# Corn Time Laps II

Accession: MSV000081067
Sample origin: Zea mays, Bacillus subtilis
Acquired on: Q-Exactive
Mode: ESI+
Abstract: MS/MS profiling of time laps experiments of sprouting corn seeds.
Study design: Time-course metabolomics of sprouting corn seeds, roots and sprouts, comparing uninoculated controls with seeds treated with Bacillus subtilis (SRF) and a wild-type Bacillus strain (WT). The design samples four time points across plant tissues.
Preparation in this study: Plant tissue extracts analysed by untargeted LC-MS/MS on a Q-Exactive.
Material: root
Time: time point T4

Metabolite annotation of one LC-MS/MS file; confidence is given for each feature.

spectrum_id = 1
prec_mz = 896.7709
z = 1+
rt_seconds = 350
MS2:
599.5045; 1.00 <C39H67O4+>
95.0856; 0.45 <C7H11+>
81.0700; 0.43 <C6H9+>
109.1012; 0.23 <C8H13+>
121.1012; 0.17 <C9H13+>
93.0700; 0.15 <C7H9+>
107.0855; 0.12 <C8H11+>
123.1169; 0.12 <C9H15+>
79.0544; 0.09 <C6H7+>
135.1167; 0.06 <C10H15+>
119.0853; 0.06 <C9H11+>
263.2364; 0.06 <C18H31O+>
337.2732; 0.05 <C21H37O3+>
83.0856; 0.05 <C6H11+>
147.1163; 0.05 <C11H15+>
97.1009; 0.04
447.3440; 0.04
149.1321; 0.03
91.0543; 0.03
175.1490; 0.03
Result: [M+NH4]+ of TG 54:6, C57H98O6 (rule-based lipid annotation).

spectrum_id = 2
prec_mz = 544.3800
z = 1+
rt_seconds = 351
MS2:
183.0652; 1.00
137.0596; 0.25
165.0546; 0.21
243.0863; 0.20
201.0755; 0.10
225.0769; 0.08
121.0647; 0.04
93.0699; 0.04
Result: No confident match or formula.

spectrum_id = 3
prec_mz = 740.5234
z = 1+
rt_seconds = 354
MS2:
599.5034; 1.00 <C39H67O4+>
81.0701; 0.25 <C6H9+>
95.0856; 0.23 <C7H11+>
306.2785; 0.19 <C20H36NO+>
663.4944; 0.13 <C36H72O8P+>
93.0699; 0.11 <C7H9+>
277.1545; 0.09
109.1012; 0.09 <C8H13+>
79.0545; 0.08 <C6H7+>
121.1013; 0.08 <C9H13+>
123.1169; 0.04 <C9H15+>
83.0859; 0.04
135.1171; 0.04
133.1011; 0.04
105.0699; 0.04
107.0856; 0.03
Result: Fragments are those of a phosphatidylethanolamine. Mass fits PE 36:4, C41H74NO8P, as [M+H]+. Sum composition; the individual chains are not resolved.

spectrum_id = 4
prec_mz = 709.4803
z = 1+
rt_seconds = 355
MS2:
597.4834; 1.00
134.9819; 0.82 <CH5NaO4P+>
709.4763; 0.30 <precursor>
575.5079; 0.12
440.2035; 0.09
85.1014; 0.08 <C6H13+>
608.3996; 0.08
406.8228; 0.07
81.0703; 0.07 <C6H9+>
496.2676; 0.06
552.3253; 0.06
649.4807; 0.06
638.3369; 0.06
272.7629; 0.06
95.0856; 0.05 <C7H11+>
346.2978; 0.05
183.8068; 0.05
Result: Ion C38H71NaO8P+, likely [M+Na]+ of C38H71O8P; structure open. Class: Glycerophospholipids. Estimated probability 0.95.
Ranked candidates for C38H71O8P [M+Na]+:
CCCCCC=CCC=CCCCCCCCC(=O)OC(COC(=O)CCCCCCCCCCCCCCC)COP(=O)(O)OC (30%)
CCCCCC=CCC=CCCCCCCCC(=O)OCC(COP(=O)(O)OC)OC(=O)CCCCCCCCCCCCCCC (in silico) (5%)
CCCCCCC=CCC=CCCCCCCCC(=O)OC(COC(=O)CCCCCCCCCCCCCC)COP(=O)(O)OC (4%)
CCCCCC=CCC=CCCCCCCCCCC(=O)OC(COC(=O)CCCCCCCCCCCCC)COP(=O)(O)OC (3%)
not listed (58%)

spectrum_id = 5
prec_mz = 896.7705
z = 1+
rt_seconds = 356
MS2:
599.5037; 1.00 <C39H67O4+>
81.0701; 0.39 <C6H9+>
95.0856; 0.30 <C7H11+>
109.1011; 0.15 <C8H13+>
93.0698; 0.09 <C7H9+>
337.2725; 0.09 <C21H37O3+>
263.2378; 0.09 <C18H31O+>
107.0855; 0.06 <C8H11+>
79.0543; 0.06 <C6H7+>
121.1010; 0.05 <C9H13+>
133.1014; 0.05 <C10H13+>
135.1169; 0.05 <C10H15+>
123.1170; 0.04 <C9H15+>
147.1171; 0.04 <C11H15+>
91.0541; 0.04
149.1324; 0.04
462.2226; 0.03
97.1011; 0.03
105.0700; 0.03
Result: triacylglycerol; TG 54:6; C57H98O6; [M+NH4]+.

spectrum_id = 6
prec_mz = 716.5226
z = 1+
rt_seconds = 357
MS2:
575.5034; 1.00 <C37H67O4+>
95.0855; 0.22 <C7H11+>
109.1011; 0.16 <C8H13+>
81.0699; 0.09 <C6H9+>
85.1014; 0.07 <C6H13+>
83.0855; 0.06 <C6H11+>
119.0854; 0.05 <C9H11+>
678.0182; 0.04
93.0699; 0.04 <C7H9+>
350.3311; 0.04
Result: Level 3: PE 34:2 | C39H74NO8P | [M+H]+.

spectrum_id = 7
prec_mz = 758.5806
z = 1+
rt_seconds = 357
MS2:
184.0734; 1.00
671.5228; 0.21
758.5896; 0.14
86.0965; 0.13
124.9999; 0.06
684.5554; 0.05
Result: Not annotated.

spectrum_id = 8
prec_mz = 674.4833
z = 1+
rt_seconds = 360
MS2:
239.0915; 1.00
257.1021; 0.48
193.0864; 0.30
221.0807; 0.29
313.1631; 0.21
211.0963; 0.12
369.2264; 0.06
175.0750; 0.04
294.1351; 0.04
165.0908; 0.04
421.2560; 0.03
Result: Unknown.

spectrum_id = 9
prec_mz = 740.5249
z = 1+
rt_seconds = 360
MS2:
599.5041; 1.00 <C39H67O4+>
81.0701; 0.33 <C6H9+>
95.0854; 0.25 <C7H11+>
663.4944; 0.21 <C36H72O8P+>
306.2784; 0.19 <C20H36NO+>
93.0699; 0.16 <C7H9+>
109.1013; 0.12 <C8H13+>
379.2239; 0.11 <C18H36O6P+>
133.1013; 0.05 <C10H13+>
121.1010; 0.05 <C9H13+>
107.0856; 0.05 <C8H11+>
263.2375; 0.04 <C18H31O+>
83.0858; 0.04 <C6H11+>
79.0543; 0.04 <C6H7+>
123.1168; 0.04
249.1589; 0.03
105.0693; 0.03
Result: PE 36:4, C41H74NO8P, [M+H]+; phosphatidylethanolamine by its class-specific fragments.

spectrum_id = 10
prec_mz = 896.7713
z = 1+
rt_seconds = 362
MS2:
599.5036; 1.00 <C39H67O4+>
81.0700; 0.53 <C6H9+>
95.0856; 0.46 <C7H11+>
109.1012; 0.20 <C8H13+>
121.1012; 0.13 <C9H13+>
93.0701; 0.12 <C7H9+>
79.0543; 0.12 <C6H7+>
107.0854; 0.11 <C8H11+>
123.1168; 0.11 <C9H15+>
263.2372; 0.10 <C18H31O+>
119.0854; 0.08 <C9H11+>
133.1011; 0.08 <C10H13+>
83.0856; 0.08 <C6H11+>
135.1166; 0.08 <C10H15+>
91.0542; 0.07 <C7H7+>
149.1336; 0.05
97.1009; 0.04 <C7H13+>
163.1481; 0.04 <C12H19+>
105.0700; 0.04
147.1169; 0.04
137.1329; 0.04
175.1484; 0.04
245.2256; 0.03
161.1326; 0.03
Result: Lipid: TG 54:6 (C57H98O6, [M+NH4]+).

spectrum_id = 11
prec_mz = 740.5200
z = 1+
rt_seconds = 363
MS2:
599.5030; 1.00 <C39H67O4+>
81.0701; 0.28 <C6H9+>
95.0856; 0.25 <C7H11+>
306.2784; 0.14 <C20H36NO+>
93.0698; 0.10 <C7H9+>
109.1011; 0.10 <C8H13+>
107.0856; 0.05 <C8H11+>
121.1012; 0.05 <C9H13+>
79.0542; 0.04 <C6H7+>
83.0858; 0.04
133.1011; 0.03
Result: PE 36:4, C41H74NO8P, [M+H]+; phosphatidylethanolamine by its class-specific fragments.

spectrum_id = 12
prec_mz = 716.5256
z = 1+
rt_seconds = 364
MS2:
575.5034; 1.00 <C37H67O4+>
81.0701; 0.37 <C6H9+>
267.0868; 0.28
95.0855; 0.25 <C7H11+>
249.0754; 0.11 <C13H13O5+>
85.1012; 0.09 <C6H13+>
285.0974; 0.09
83.0856; 0.08 <C6H11+>
123.1169; 0.08 <C9H15+>
109.1012; 0.08 <C8H13+>
208.0209; 0.06 <C2H11NO8P+>
98.0794; 0.05
125.0962; 0.05 <C8H13O+>
177.0903; 0.05 <C11H13O2+>
Result: [M+H]+ of PE 34:2, C39H74NO8P (rule-based lipid annotation).

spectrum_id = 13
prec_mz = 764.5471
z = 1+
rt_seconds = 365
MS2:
575.5031; 1.00 <C37H67O4+>
389.2086; 0.38 <C19H34O6P+>
95.0856; 0.26 <C7H11+>
317.2228; 0.23 <C17H34O3P+>
81.0700; 0.10 <C6H9+>
345.2172; 0.09 <C18H34O4P+>
109.1017; 0.07 <C8H13+>
361.2077; 0.07
157.9492; 0.07
315.2053; 0.07
337.2715; 0.05
89.0076; 0.05
123.9874; 0.05 <CH2NO6+>
108.0503; 0.05
Result: phosphatidylglycerol (or its isomer BMP); PG 34:2; C40H75O10P; [M+NH4]+.

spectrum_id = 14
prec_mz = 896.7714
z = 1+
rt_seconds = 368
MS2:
599.5038; 1.00 <C39H67O4+>
95.0856; 0.39 <C7H11+>
81.0700; 0.38 <C6H9+>
109.1013; 0.17 <C8H13+>
121.1012; 0.14 <C9H13+>
93.0700; 0.14 <C7H9+>
79.0546; 0.12 <C6H7+>
123.1169; 0.11 <C9H15+>
83.0857; 0.11 <C6H11+>
263.2368; 0.11 <C18H31O+>
107.0855; 0.10 <C8H11+>
135.1166; 0.09 <C10H15+>
119.0859; 0.07 <C9H11+>
97.1011; 0.07 <C7H13+>
105.0699; 0.06 <C8H9+>
133.1015; 0.06 <C10H13+>
161.1323; 0.04
175.1484; 0.04
147.1168; 0.04
137.1327; 0.04
91.0542; 0.03
Result: triacylglycerol; TG 54:6; C57H98O6; [M+NH4]+.

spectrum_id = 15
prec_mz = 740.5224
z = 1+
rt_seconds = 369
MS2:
599.5038; 1.00 <C39H67O4+>
81.0700; 0.37 <C6H9+>
95.0858; 0.23 <C7H11+>
306.2784; 0.14 <C20H36NO+>
123.1168; 0.13 <C9H15+>
93.0700; 0.11 <C7H9+>
109.1014; 0.10 <C8H13+>
79.0545; 0.07 <C6H7+>
107.0856; 0.05 <C8H11+>
121.1010; 0.04 <C9H13+>
83.0856; 0.04 <C6H11+>
97.1011; 0.04 <C7H13+>
137.1328; 0.03
135.1174; 0.03
Result: Lipid: PE 36:4 (C41H74NO8P, [M+H]+).

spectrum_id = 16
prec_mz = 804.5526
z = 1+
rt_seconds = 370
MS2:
146.9820; 1.00 <C2H5NaO4P+>
621.4858; 0.67
86.0965; 0.38 <C5H12N+>
745.4832; 0.36
804.5475; 0.33 <precursor>
81.0701; 0.13 <C6H9+>
599.5057; 0.07 <C39H67O4+>
95.0852; 0.07 <C7H11+>
718.5818; 0.04
393.4433; 0.04
76.1073; 0.04
Result: Ion C44H80NNaO8P+, likely [M+Na]+ of C44H80NO8P; structure open. Estimated probability 0.96.

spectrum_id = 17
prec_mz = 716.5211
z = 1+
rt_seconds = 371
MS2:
575.5054; 1.00 <C37H67O4+>
95.0856; 0.24 <C7H11+>
81.0700; 0.22 <C6H9+>
109.1012; 0.09 <C8H13+>
83.0858; 0.09 <C6H11+>
85.1015; 0.06 <C6H13+>
397.4503; 0.05
332.6633; 0.05
234.9096; 0.05
128.9551; 0.04
224.0559; 0.04 <C10H10NO5+>
79.0550; 0.04
Result: Fragments are those of a phosphatidylethanolamine. Mass fits PE 34:2, C39H74NO8P, as [M+H]+.

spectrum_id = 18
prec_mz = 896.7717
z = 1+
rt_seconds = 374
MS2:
599.5041; 1.00 <C39H67O4+>
81.0701; 0.46 <C6H9+>
95.0856; 0.39 <C7H11+>
109.1012; 0.21 <C8H13+>
93.0700; 0.15 <C7H9+>
107.0857; 0.13 <C8H11+>
123.1166; 0.10 <C9H15+>
79.0545; 0.09 <C6H7+>
263.2366; 0.09 <C18H31O+>
121.1010; 0.09 <C9H13+>
133.1013; 0.09 <C10H13+>
119.0858; 0.09 <C9H11+>
91.0541; 0.07 <C7H7+>
83.0855; 0.07 <C6H11+>
97.1013; 0.07 <C7H13+>
105.0699; 0.06 <C8H9+>
147.1171; 0.06 <C11H15+>
337.2739; 0.06 <C21H37O3+>
137.1326; 0.05 <C10H17+>
135.1168; 0.05 <C10H15+>
245.2259; 0.05 <C18H29+>
161.1328; 0.05 <C12H17+>
149.1327; 0.05 <C11H17+>
447.3447; 0.04 <C28H47O4+>
163.1484; 0.04 <C12H19+>
Result: Lipid: TG 54:6 (C57H98O6, [M+NH4]+).
